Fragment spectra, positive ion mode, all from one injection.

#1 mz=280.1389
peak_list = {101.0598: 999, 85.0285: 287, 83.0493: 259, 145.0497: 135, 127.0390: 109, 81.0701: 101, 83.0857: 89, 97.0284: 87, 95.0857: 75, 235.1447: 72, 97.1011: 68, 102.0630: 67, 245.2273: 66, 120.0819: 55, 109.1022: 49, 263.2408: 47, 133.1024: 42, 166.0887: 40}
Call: Assigned ions: 145.0497 C6H9O4+, 101.0598 C5H9O2+, 85.0285 C4H5O2+, 83.0493 C5H7O+. Likely formula C11H18O7 ([M+NH4]+, ion C11H22NO7+). RT 66 s.

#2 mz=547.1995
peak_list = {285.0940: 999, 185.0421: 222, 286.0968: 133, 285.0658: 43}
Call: Fragments: 285.0940 C11H18NaO7+, 185.0421 C6H10NaO5+. Composition C22H36NaO14+; not identified further. RT 75 s.

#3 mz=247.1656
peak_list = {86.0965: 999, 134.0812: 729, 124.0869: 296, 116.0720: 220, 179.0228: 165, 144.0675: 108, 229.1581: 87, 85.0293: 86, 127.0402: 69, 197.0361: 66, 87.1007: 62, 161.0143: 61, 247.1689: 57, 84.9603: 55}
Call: Composition C11H23N2O4+; not identified further. This ion alone may not settle the call. RT 58 s.

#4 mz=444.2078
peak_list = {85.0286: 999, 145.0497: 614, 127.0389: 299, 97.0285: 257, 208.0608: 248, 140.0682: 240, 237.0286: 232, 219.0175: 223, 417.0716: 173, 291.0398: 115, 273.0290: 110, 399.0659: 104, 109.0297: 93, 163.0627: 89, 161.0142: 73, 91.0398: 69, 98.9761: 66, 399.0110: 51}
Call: Assigned ions: 145.0497 C6H9O4+, 127.0389 C6H7O3+, 85.0286 C4H5O2+. Composition C17H34NO12+; not identified further. RT 82 s.

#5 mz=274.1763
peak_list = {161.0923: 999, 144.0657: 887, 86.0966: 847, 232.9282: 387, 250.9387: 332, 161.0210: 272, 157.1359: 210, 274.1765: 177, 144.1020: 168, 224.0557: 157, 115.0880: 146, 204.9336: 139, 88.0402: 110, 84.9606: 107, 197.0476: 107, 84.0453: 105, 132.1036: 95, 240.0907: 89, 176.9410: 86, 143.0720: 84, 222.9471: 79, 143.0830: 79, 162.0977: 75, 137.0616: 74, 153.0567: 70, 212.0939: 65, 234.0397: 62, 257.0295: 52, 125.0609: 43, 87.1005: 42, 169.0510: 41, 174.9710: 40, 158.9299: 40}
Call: Assigned ions: 161.0923 C6H13N2O3+, 144.1020 C7H14NO2+, 144.0657 C6H10NO3+, 86.0966 C5H12N+. Likely formula C12H23N3O4 ([M+H]+, ion C12H24N3O4+). Likely class: Carboxylic acids and derivatives. RT 56 s.

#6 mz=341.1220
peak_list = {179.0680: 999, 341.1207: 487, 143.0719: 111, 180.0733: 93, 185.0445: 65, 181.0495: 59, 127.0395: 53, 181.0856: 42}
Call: Peaks explained: 185.0445 C8H9O5+, 181.0495 C9H9O4+, 179.0680 C8H12NaO3+, 127.0395 C6H7O3+. Likely formula C14H22O8 ([M+Na]+, ion C14H22NaO8+). RT 91 s.

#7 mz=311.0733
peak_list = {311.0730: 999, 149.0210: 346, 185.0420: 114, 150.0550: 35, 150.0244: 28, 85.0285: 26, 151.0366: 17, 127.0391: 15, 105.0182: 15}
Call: Main product ions: 185.0420 C6H10NaO5+, 151.0366 C6H8NaO3+, 149.0210 C6H6NaO3+, 85.0285 C4H5O2+. Composition C12H16NaO8+; not identified further. Possibly formed in the source. RT 32 s.

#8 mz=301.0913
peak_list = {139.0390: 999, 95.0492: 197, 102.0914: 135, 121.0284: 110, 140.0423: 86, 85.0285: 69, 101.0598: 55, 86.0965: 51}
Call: Fragments: 139.0390 C7H7O3+, 121.0284 C7H5O2+, 101.0598 C5H9O2+, 95.0492 C6H7O+, 85.0285 C4H5O2+. Likely formula C13H16O8 ([M+H]+, ion C13H17O8+). Likely class: Organooxygen compounds. RT 43 s.
Structure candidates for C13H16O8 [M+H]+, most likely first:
  0.10 Benzoic acid + 1O, O-Hex, O=C(O)c1ccc(OC2OC(CO)C(O)C(O)C2O)cc1
  0.09 1-(4-Hydroxybenzoyl)glucose, O=C(OC1OC(CO)C(O)C(O)C1O)c1ccc(O)cc1
  0.81 not listed

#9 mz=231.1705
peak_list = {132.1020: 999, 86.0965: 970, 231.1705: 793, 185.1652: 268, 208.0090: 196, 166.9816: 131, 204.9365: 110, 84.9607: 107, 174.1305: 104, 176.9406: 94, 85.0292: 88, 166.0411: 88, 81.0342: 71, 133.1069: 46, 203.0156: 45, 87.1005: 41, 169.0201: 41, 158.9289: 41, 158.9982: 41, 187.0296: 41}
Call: Fragments: 185.1652 C10H21N2O+, 132.1020 C6H14NO2+, 86.0965 C5H12N+, 85.0292 C4H5O2+, 81.0342 C5H5O+. Likely formula C11H22N2O3 ([M+H]+, ion C11H23N2O3+). Likely class: Carboxylic acids and derivatives. RT 70 s.
Structure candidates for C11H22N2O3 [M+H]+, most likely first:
  0.14 2-(5-aminopentanoylamino)-4-methylpentanoic acid, CC(C)CC(NC(=O)CCCCN)C(=O)O
  0.04 Valylleucine, CC(C)CC(NC(=O)C(N)C(C)C)C(=O)O
  0.04 2-(3-isobutylureido)-3-methylpentanoic acid, CCC(C)C(NC(=O)NCC(C)C)C(=O)O
  0.78 not listed

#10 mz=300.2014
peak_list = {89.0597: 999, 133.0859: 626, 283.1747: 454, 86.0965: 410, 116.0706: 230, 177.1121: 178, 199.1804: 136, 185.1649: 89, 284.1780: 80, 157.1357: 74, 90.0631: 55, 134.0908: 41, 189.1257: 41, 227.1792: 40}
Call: Composition C12H30NO7+; not identified further. Likely class: Organooxygen compounds. RT 93 s.

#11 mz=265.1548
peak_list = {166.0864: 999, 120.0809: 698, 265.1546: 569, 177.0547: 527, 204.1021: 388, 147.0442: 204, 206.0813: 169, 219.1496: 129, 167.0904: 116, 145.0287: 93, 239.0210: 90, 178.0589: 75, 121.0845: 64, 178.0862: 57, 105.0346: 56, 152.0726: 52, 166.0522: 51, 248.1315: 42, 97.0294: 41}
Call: Assigned ions: 177.0547 C10H9O3+, 166.0864 C9H12NO2+, 120.0809 C8H10N+. Likely formula C14H20N2O3 ([M+H]+, ion C14H21N2O3+). Likely class: Carboxylic acids and derivatives. RT 103 s.

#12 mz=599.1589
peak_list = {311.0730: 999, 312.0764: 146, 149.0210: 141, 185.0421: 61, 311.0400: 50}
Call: Main product ions: 311.0730 C12H16NaO8+, 185.0421 C6H10NaO5+, 149.0210 C6H6NaO3+. Composition C24H32NaO16+; not identified further. RT 32 s.

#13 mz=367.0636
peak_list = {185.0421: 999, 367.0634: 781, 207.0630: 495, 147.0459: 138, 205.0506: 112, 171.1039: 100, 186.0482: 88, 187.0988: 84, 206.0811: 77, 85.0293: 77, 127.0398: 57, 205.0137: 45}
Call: Fragment formulas: 207.0630 C9H12NaO4+, 205.0506 C11H9O4+, 185.0421 C6H10NaO5+. Likely formula C14H16O10 ([M+Na]+, ion C14H16NaO10+). RT 86 s.
Structure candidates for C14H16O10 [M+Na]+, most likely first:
  0.11 O=C(O)c1cc(OC2OC(CO)C(O)C(O)C2O)cc(C(=O)O)c1
  0.89 not listed

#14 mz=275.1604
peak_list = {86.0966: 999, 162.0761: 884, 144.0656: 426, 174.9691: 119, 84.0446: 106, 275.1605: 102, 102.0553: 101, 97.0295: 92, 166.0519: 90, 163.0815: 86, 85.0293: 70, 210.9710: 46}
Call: Assigned ions: 162.0761 C6H12NO4+, 144.0656 C6H10NO3+, 102.0553 C4H8NO2+, 86.0966 C5H12N+, 85.0293 C4H5O2+, 84.0446 C4H6NO+. Likely formula C12H22N2O5 ([M+H]+, ion C12H23N2O5+). Likely class: Carboxylic acids and derivatives. RT 85 s.
Structure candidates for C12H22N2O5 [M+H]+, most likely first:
  0.11 COC(=O)C(CCC(=O)O)NC(=O)C(N)CC(C)C (in silico)
  0.89 not listed

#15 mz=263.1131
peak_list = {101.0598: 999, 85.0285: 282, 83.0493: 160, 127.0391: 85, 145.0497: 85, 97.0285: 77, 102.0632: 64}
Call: Assigned ions: 101.0598 C5H9O2+, 85.0285 C4H5O2+, 83.0493 C5H7O+. Likely formula C11H18O7 ([M+H]+, ion C11H19O7+). RT 70 s.

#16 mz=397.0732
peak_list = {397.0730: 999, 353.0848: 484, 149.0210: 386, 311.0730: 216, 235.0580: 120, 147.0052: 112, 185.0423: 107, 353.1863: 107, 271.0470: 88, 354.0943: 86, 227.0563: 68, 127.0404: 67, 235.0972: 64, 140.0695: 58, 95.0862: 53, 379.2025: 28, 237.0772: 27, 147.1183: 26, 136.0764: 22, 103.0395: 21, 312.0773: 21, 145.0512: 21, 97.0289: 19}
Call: Peaks explained: 353.0848 C14H18NaO9+, 311.0730 C12H16NaO8+, 149.0210 C6H6NaO3+. Likely formula C15H18O11 ([M+Na]+, ion C15H18NaO11+). RT 92 s.
Structure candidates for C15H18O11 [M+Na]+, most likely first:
  0.17 Cc1occc(=O)c1OC1OC(COC(=O)CC(=O)O)C(O)C(O)C1O (in silico)
  0.03 Cc1cc(OC2OC(COC(=O)CC(=O)O)C(O)C(O)C2O)cc(=O)o1 (in silico)
  0.80 not listed

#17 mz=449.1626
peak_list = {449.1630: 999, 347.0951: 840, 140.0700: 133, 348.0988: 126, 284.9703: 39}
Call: Likely formula C17H30O12 ([M+Na]+, ion C17H30NaO12+). This ion alone may not settle the call. RT 82 s.

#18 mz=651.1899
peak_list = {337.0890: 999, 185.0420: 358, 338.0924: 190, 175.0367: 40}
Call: Main product ions: 337.0890 C14H18NaO8+, 185.0420 C6H10NaO5+, 175.0367 C8H8NaO3+. Composition C28H36NaO16+; not identified further. RT 46 s.

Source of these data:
Organism: Zea mays with Bacillus subtilis
Instrument: Q-Exactive
Preparation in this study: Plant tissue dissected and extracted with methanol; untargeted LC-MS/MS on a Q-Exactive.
Treatment: Bacillus subtilis inoculation
Extract: methanol
Material: corn plant tissue
Study: Corn-Bacillus Interaction V
